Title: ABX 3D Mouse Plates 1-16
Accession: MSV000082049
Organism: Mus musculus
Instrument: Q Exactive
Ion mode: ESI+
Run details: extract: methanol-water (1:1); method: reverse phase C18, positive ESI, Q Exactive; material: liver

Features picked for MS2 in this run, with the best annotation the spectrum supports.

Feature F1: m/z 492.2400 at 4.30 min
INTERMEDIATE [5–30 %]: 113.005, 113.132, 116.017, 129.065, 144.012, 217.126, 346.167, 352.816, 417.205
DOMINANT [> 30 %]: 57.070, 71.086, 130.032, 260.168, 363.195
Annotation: Ion C21H38N3O8S+, likely [M+H]+ of C21H37N3O8S; structure open. Likely class: Carboxylic acids and derivatives.
Structure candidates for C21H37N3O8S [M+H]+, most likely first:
13% CCCCC(CC)COC(=O)CCSCC(NC(=O)CCC(N)C(=O)O)C(=O)NCC(=O)O (in silico)
4% CCCCCCCCOC(=O)CCSCC(NC(=O)CCC(N)C(=O)O)C(=O)NCC(=O)O (in silico)
83% not listed
Peak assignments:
417.205 = C19H33N2O6S+ (loss of C2H5NO2)
363.195 = C16H31N2O5S+
346.167 = C16H28NO5S+
260.168 = C13H26NO2S+
217.126 = C11H21O2S+
144.012 = C5H6NO2S+
130.032 = C5H8NOS+
129.065 = C5H9N2O2+
116.017 = C4H6NOS+
113.132 = C8H17+
113.005 = C5H5OS+
71.086 = C5H11+
57.070 = C4H9+

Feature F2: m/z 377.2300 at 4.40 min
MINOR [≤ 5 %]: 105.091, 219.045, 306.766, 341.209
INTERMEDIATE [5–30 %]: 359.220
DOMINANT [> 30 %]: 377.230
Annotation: Composition C20H34NaO5+; not identified further.
Peak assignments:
377.230 = C20H34NaO5+ precursor
359.220 = C20H32NaO4+ (loss of H2O)
105.091 = C5H13O2+

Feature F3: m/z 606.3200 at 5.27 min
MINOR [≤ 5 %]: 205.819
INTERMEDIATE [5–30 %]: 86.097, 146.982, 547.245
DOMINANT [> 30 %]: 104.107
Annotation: C30H43F3N7OS+ fits the precursor and fragments; [M+H]+ of C30H42F3N7OS. Structure not assigned.
Peak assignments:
547.245 = C27H34F3N6OS+ (loss of C3H9N)
146.982 = C4HF2N2S+
104.107 = C5H14NO+
86.097 = C5H12N+

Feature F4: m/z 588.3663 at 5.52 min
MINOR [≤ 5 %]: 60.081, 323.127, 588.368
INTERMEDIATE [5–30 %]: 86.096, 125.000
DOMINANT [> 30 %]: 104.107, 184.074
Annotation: [M+H]+ of PC 22:3, C30H54NO8P.
Peak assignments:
588.368 = C30H55NO8P+ precursor
184.074 = C5H15NO4P+
125.000 = C2H6O4P+
104.107 = C5H14NO+
86.096 = C5H12N+
60.081 = C3H10N+

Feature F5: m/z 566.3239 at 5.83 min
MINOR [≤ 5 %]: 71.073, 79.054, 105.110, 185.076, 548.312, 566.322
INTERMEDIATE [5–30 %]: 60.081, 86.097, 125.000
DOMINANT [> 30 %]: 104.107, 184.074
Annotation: Ion formula probably C30H49NO7P+.
Peak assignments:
566.322 = C30H49NO7P+ precursor
184.074 = C5H15NO4P+
125.000 = C2H6O4P+
104.107 = C5H14NO+
86.097 = C5H12N+
60.081 = C3H10N+
